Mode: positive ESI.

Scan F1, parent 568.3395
184.0733:100[C5H15NO4P+] 104.1070:85[C5H14NO+] 86.0965:22[C5H12N+] 568.3407:13[precursor] 124.9998:9[C2H6O4P+] 550.3293:7[C30H49NO6P+ (H2O lost)]
Call: LPC 22:6, C30H50NO7P, [M+H]+; lysophosphatidylcholine by its class-specific fragments. Retention time: 593 s.

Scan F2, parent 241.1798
185.1173:100[C10H17O3+ (C4H8 lost)] 241.1797:93[precursor] 141.0910:80[C8H13O2+ (C6H12O lost)] 153.0910:70[C9H13O2+ (C5H12O lost)] 85.0285:25[C4H5O2+ (C10H20O lost)] 127.0754:17[C7H11O2+ (C7H14O lost)] 200.2009:10 95.0856:7[C7H11+ (C7H14O3 lost)] 107.0856:6[C8H11+ (C6H14O3 lost)] 121.1010:6[C9H13+ (C5H12O3 lost)] 81.0701:5[C6H9+ (C8H16O3 lost)] 135.1168:5[C10H15+ (C4H10O3 lost)] 109.1012:5[C8H13+ (C6H12O3 lost)] 93.0699:4 223.1114:4 181.1011:4 163.1482:3 83.0858:3 109.0651:3 149.1324:3 123.1166:3 125.0960:3
Call: Ion formula C14H25O3+; adduct and structure open. Estimated probability 1.00. Retention time: 600 s.

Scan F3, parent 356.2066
237.1121:100[C13H17O4+ (C5H13NO2 lost)] 115.0390:90[C5H7O3+] 279.1955:80[C17H27O3+ (CH3NO3 lost)] 255.1226:41[C13H19O5+ (C5H11NO lost)] 223.0965:35[C12H15O4+ (C6H15NO2 lost)] 275.1640:19[C17H23O3+ (CH7NO3 lost)] 325.2008:19 106.0863:16 321.2416:15 149.0962:12[C10H13O+] 338.3411:12 88.0757:11 109.1011:10[C8H13+] 307.1536:9[C17H23O5+ (CH7NO lost)] 293.1751:9[C17H25O4+ (CH5NO2 lost)] 339.1804:9[C18H27O6+ (NH3 lost)] 95.0855:8[C7H11+] 83.0492:8[C5H7O+] 107.0855:8[C8H11+] 289.1797:8 241.1067:7[C12H17O5+ (C6H13NO lost)] 121.1012:7[C9H13+]
Call: Ion formula C18H30NO6+; adduct and structure open. Estimated probability 0.97. Retention time: 592 s.

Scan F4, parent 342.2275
279.1954:100[C17H27O3+ (CH5NO2 lost)] 223.1329:21[C13H19O3+ (C5H13NO2 lost)] 275.1642:15[C17H23O3+ (CH9NO2 lost)] 293.1746:15[C17H25O4+ (CH7NO lost)] 247.1692:14[C16H23O2+ (C2H9NO3 lost)] 191.1066:12 149.0961:11[C10H13O+ (C8H19NO4 lost)] 325.2009:10[C18H29O5+ (NH3 lost)] 229.1587:10[C16H21O+ (C2H11NO4 lost)] 139.0753:6[C8H11O2+] 167.0702:4[C9H11O3+ (C9H21NO2 lost)] 111.0804:4[C7H11O+] 257.1536:4 163.1117:4 209.1171:4 311.1852:4 237.1122:3 205.1586:3 207.1380:3 195.1014:3 219.1018:3 173.0961:2
Call: Ion formula C18H32NO5+; adduct and structure open. Estimated probability 1.00. Retention time: 599 s.

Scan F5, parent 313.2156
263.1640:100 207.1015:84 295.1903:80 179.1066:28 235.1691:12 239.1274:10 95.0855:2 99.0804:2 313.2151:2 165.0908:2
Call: Unknown. Retention time: 592 s.

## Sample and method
Source given for the study: Ocean Environmental Samples
Acquired on: Q Exactive
Sample metadata: method: Q Exactive LC-MS
Dataset: 220420 PlumesBlooms EnvMetabOrbi
MassIVE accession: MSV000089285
